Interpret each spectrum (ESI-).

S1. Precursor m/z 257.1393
strong (>30%): 87.0088 [C3H3O3-] 153.0923 [C9H13O2-] 213.1134 [C11H17O4-] 257.1401 [C13H21O5- precursor]
medium (5-30%): 57.0348 [C3H5O-] 59.0139 [C2H3O2-] 66.0266 72.9331 169.0908 188.7757
ID: The ion is C13H21O5-. Elutes at 10.9 min. CE 30.

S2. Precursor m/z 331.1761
strong (>30%): 59.0138 [C2H3O2-]
medium (5-30%): 72.0544 87.0090 [C3H3O3-] 271.1200 331.1752 [C16H27O7- precursor]
ID: The ion is C16H27O7-. Elutes at 10.9 min. CE 30.

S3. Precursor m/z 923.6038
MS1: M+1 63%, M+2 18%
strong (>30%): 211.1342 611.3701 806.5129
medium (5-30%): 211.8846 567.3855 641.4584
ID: Unassigned. Elutes at 10.9 min. CE 30.

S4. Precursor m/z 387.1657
strong (>30%): 59.0138 [C2H3O2-]
medium (5-30%): 87.0088 [C3H3O3-] 143.0725
ID: The ion is C18H27O9-. Elutes at 10.9 min. CE 30.

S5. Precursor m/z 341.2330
strong (>30%): 59.0139 [C2H3O2-] 87.0090 [C3H3O3-] 88.9091 123.8449 233.9926 341.2331 [C19H33O5- precursor]
ID: The ion is C19H33O5-. Elutes at 10.9 min. CE 30.

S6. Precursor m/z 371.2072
strong (>30%): 59.0138 [C2H3O2-] 73.0296 [C3H5O2-] 87.0091 [C3H3O3-] 371.2081 [C19H31O7- precursor]
medium (5-30%): 211.0303
ID: The ion is C19H31O7-. Elutes at 10.9 min. CE 30.

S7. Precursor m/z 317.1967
strong (>30%): 59.0138 [C2H3O2-] 87.0088 [C3H3O3-] 99.0451 [C5H7O2-]
medium (5-30%): 57.0344 [C3H5O-] 83.0508 [C5H7O-] 113.0606 [C6H9O2-] 127.0392 [C6H7O3-] 143.0716 [C7H11O3-] 191.7998 317.1996 [C16H29O6- precursor]
ID: The ion is C16H29O6-. Elutes at 10.9 min. CE 30.

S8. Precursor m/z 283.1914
strong (>30%): 83.0500 [C5H7O-] 283.1921 [C16H27O4- precursor]
medium (5-30%): 59.0140 [C2H3O2-] 107.8937 239.2000
ID: Ion C16H27O4-, likely [M-H]- of C16H28O4; structure open. Elutes at 10.9 min. CE 30.
Possible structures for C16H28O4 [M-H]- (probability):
10-Hexyl-11,12-dioxatricyclo[7.2.1.01,6]dodecane-2,3-diol, CCCCCCC1OC23OC1CCC2CCC(O)C3O 0.36
not listed 0.64

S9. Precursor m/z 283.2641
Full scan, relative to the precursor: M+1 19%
strong (>30%): 283.2641 [C18H35O2- precursor]
weak (<5%): 57.0345 [C3H5O-] 83.0500 [C5H7O-] 99.0449 [C5H7O2-] 239.1655 239.2024 [C15H27O2-]
ID: Ion C18H35O2-, likely [M-H]- of C18H36O2; structure open. Elutes at 10.9 min. CE 30.

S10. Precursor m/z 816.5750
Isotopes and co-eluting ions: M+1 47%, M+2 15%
strong (>30%): 253.2172 [C16H29O2-] 281.2485 [C18H33O2-] 742.5386 [C41H77NO8P-]
medium (5-30%): 265.2181 [C17H29O2-] 267.2328 [C17H31O2-]
weak (<5%): 269.2489 [C17H33O2-] 279.2333 [C18H31O2-] 282.2540 506.3245 [C25H49NO7P-] 743.5425
ID: Lipid: PC 16:1_18:1 (C42H80NO8P, [M+CH3COO]-). Chain lengths come from the fragments; sn-positions and double-bond positions are open. Elutes at 10.9 min. CE 30.

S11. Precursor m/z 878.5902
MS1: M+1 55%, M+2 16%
strong (>30%): 295.2642 [C19H35O2-] 301.2173 [C20H29O2-]
medium (5-30%): 257.2276 [C19H29-] 296.2676 804.5552 [C46H79NO8P-]
weak (<5%): 168.0428 224.0690 520.3423 526.2954 805.5516
ID: Lipid: PC 19:1_20:5 (C47H82NO8P, [M+CH3COO]-). Double-bond positions are not determined. Elutes at 10.9 min. CE 30.

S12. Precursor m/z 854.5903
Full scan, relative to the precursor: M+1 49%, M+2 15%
strong (>30%): 267.2326 [C17H31O2-] 281.2489 [C18H33O2-] 291.2330 [C19H31O2-] 305.2484 [C20H33O2-] 780.5568 [C44H79NO8P-]
medium (5-30%): 168.0440 [C4H11NO4P-] 277.2177 [C18H29O2-] 293.2487 [C19H33O2-] 295.2655 492.3115
ID: phosphatidylcholine; PC 37:4; C45H82NO8P; [M+CH3COO]-. Sum composition; the individual chains are not resolved. Elutes at 10.9 min. CE 30.

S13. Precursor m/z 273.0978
strong (>30%): 59.0138 [C2H3O2-] 87.0089 [C3H3O3-] 213.0772 [C10H13O5-] 273.0982 [C12H17O7- precursor]
medium (5-30%): 66.9527 113.0612 [C6H9O2-]
ID: The ion is C12H17O7-. Elutes at 10.9 min. CE 30.

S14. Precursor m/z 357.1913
strong (>30%): 59.0139 [C2H3O2-] 87.0090 [C3H3O3-] 357.1905 [C18H29O7- precursor]
medium (5-30%): 194.0786
ID: The ion is C18H29O7-. Elutes at 10.9 min. CE 30.

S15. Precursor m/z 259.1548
strong (>30%): 59.0139 [C2H3O2-] 87.0085 [C3H3O3-]
medium (5-30%): 57.0345 [C3H5O-] 73.0296 [C3H5O2-] 97.0663 [C6H9O-] 99.0450 [C5H7O2-] 143.0723 [C7H11O3-] 225.7959 259.1530 [C13H23O5- precursor]
ID: The ion is C13H23O5-. Elutes at 10.9 min. CE 30.

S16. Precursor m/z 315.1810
strong (>30%): 59.0138 [C2H3O2-] 315.1833 [C16H27O6- precursor]
medium (5-30%): 59.9692 87.0087 [C3H3O3-] 155.1081 [C9H15O2-]
ID: The ion is C16H27O6-. Elutes at 10.9 min. CE 30.

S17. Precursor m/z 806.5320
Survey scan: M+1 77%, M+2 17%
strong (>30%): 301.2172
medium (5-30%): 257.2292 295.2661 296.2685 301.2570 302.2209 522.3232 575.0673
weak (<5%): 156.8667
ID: Unknown. Elutes at 11.0 min. CE 30.

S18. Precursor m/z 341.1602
strong (>30%): 59.0137 [C2H3O2-] 87.0089 [C3H3O3-] 200.7648 260.7649
ID: The ion is C17H25O7-. Elutes at 11.0 min. CE 30.

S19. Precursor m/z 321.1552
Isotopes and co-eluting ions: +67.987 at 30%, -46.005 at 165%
strong (>30%): 57.0345 [C3H5O-] 59.0139 [C2H3O2-] 61.0278 192.1244
ID: The ion is C14H25O8-. Elutes at 11.0 min. CE 30.

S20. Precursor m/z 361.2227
strong (>30%): 59.0137 [C2H3O2-]
medium (5-30%): 72.9189 73.0292 [C3H5O2-] 87.0086 [C3H3O3-] 147.8264 185.9801 195.1104 314.8988
ID: The ion is C18H33O7-. Elutes at 11.0 min. CE 30.

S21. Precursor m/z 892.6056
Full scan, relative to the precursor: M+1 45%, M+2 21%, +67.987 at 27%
strong (>30%): 305.2484 [C20H33O2-]
medium (5-30%): 303.2345 307.2664 818.5683 [C47H81NO8P-]
weak (<5%): 168.0432 [C4H11NO4P-] 201.9718 224.2312 306.2527
ID: phosphatidylcholine; PC 20:3_20:3; C48H84NO8P; [M+CH3COO]-. Elutes at 11.0 min. CE 30.

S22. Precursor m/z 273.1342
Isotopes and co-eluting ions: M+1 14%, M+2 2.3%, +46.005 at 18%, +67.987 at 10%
strong (>30%): 59.0138 [C2H3O2-] 87.0090 [C3H3O3-] 213.0773 [C10H13O5-] 273.1353 [C13H21O6- precursor]
medium (5-30%): 54.9302 57.0349 [C3H5O-] 78.9561
ID: The ion is C13H21O6-. Elutes at 11.0 min. CE 30.

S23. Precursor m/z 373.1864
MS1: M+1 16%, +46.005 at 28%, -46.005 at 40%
strong (>30%): 59.0138 [C2H3O2-]
medium (5-30%): 87.0091 [C3H3O3-] 113.0606 [C6H9O2-] 240.7733 363.3715
ID: The ion is C18H29O8-. Elutes at 11.0 min. CE 30.

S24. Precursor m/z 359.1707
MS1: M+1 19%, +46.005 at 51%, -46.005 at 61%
strong (>30%): 59.0138 [C2H3O2-]
medium (5-30%): 87.0088 [C3H3O3-] 113.0607 [C6H9O2-] 186.2411 313.9064
ID: The ion is C17H27O8-. Elutes at 11.0 min. CE 30.

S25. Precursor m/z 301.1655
strong (>30%): 59.0139 [C2H3O2-] 301.1658 [C15H25O6- precursor]
medium (5-30%): 87.0085 [C3H3O3-] 87.0453 [C4H7O2-] 97.0660 [C6H9O-] 99.0450 [C5H7O2-]
ID: The ion is C15H25O6-. Elutes at 11.0 min. CE 30.

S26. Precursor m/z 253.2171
strong (>30%): 209.1548 [C13H21O2-] 253.2175 [C16H29O2- precursor]
medium (5-30%): 131.0166 162.1096
ID: The ion is C16H29O2-. May be an in-source fragment. Elutes at 11.0 min. CE 30.

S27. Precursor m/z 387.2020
strong (>30%): 59.0137 [C2H3O2-] 387.2046 [C19H31O8- precursor]
medium (5-30%): 57.0344 [C3H5O-] 202.8629
ID: The ion is C19H31O8-. Elutes at 11.0 min. CE 30.

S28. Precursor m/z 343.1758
strong (>30%): 59.0140 [C2H3O2-]
medium (5-30%): 54.0611 287.1723
ID: The ion is C17H27O7-. Elutes at 11.0 min. CE 30.

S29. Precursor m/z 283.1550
strong (>30%): 50.9173 57.0345 [C3H5O-] 59.0140 [C2H3O2-] 81.0340 [C5H5O-] 83.0501 [C5H7O-] 99.0448 [C5H7O2-] 99.0587 239.1627 283.1562 [C15H23O5- precursor]
ID: The ion is C15H23O5-. Elutes at 11.0 min. CE 30.

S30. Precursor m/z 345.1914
strong (>30%): 59.0138 [C2H3O2-]
medium (5-30%): 57.0345 [C3H5O-] 87.0090 [C3H3O3-] 113.0611 [C6H9O2-] 187.9475 240.8781 275.1151
ID: The ion is C17H29O7-. Elutes at 11.0 min. CE 30.

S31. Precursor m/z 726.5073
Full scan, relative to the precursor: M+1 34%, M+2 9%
strong (>30%): 241.2166 [C15H29O2-] 265.2167 [C17H29O2-] 279.2325 [C18H31O2-] 281.2487 [C18H33O2-] 305.2487 [C20H33O2-]
medium (5-30%): 140.0121 [C2H7NO4P-] 196.0379 [C5H11NO5P-] 267.2322 [C17H31O2-] 306.2548 726.5117 [C40H73NO8P- precursor]
ID: Level 3: PE 35:3 | C40H74NO8P | [M-H]-. Elutes at 11.0 min. CE 30.

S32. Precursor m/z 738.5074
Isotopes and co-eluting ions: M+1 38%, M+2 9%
strong (>30%): 255.2330 [C16H31O2-] 303.2330 [C20H31O2-]
medium (5-30%): 277.2177 [C18H29O2-] 304.2373 738.5067 [C41H73NO8P- precursor]
weak (<5%): 140.0123 [C2H7NO4P-] 196.0381 256.2370 281.2497 452.2765
ID: Level 3: PE 16:0_20:4 | C41H74NO8P | [M-H]-. Double-bond positions are not determined. Elutes at 11.0 min. CE 30.

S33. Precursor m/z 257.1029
strong (>30%): 57.0346 [C3H5O-] 87.0089 [C3H3O3-] 94.8714 137.0607 [C8H9O2-] 153.0923 [C9H13O2-] 227.1058 257.1068
ID: The ion is C12H17O6-. Elutes at 11.0 min. CE 30.

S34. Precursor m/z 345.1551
strong (>30%): 59.0138 [C2H3O2-]
medium (5-30%): 57.0346 [C3H5O-] 58.0841 73.0294 [C3H5O2-] 87.0087 [C3H3O3-] 87.9490 285.0340 287.6982 345.1554 [C16H25O8- precursor]
ID: The ion is C16H25O8-. Elutes at 11.0 min. CE 30.

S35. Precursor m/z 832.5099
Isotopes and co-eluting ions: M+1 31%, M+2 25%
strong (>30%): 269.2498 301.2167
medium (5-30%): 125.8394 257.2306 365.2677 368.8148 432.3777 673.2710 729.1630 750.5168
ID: Unassigned. Elutes at 11.0 min. CE 30.

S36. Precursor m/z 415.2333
strong (>30%): 59.0138 [C2H3O2-]
medium (5-30%): 87.0090 [C3H3O3-] 120.9040 143.0715 [C7H11O3-] 415.2286
ID: The ion is C21H35O8-. Elutes at 11.0 min. CE 30.

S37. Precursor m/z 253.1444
strong (>30%): 209.1537 [C13H21O2-]
medium (5-30%): 107.0099 110.0480 127.1139
ID: Ion C14H21O4-, likely [M-H]- of C14H22O4; structure open. Elutes at 11.0 min. CE 30.
Possible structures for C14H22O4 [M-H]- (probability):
C=C1C(=O)OC(CCCCCCCC)C1C(=O)O 0.32
4-methyl-2-octyl-5-oxo-2H-furan-3-carboxylic acid, CCCCCCCCC1OC(=O)C(C)=C1C(=O)O 0.05
not listed 0.63

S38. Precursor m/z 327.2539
strong (>30%): 59.0138 [C2H3O2-] 327.2547 [C19H35O4- precursor]
medium (5-30%): 102.9798 113.0608 [C6H9O2-]
ID: The ion is C19H35O4-. Elutes at 11.0 min. CE 30.

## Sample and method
Organism or sample type: Caenorhabditis elegans
Mass spectrometer: Thermo Orbitrap ID-X Tribrid
Method: negative mode lipidomics, C18
Material: whole worms (day 1 adults)
Time: day 1 adult
Genotype: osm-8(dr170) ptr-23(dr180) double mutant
Medium: NGM plates with OP50, 51 mM NaCl
Sample metadata: sample source: C.Elegans tissue
Project: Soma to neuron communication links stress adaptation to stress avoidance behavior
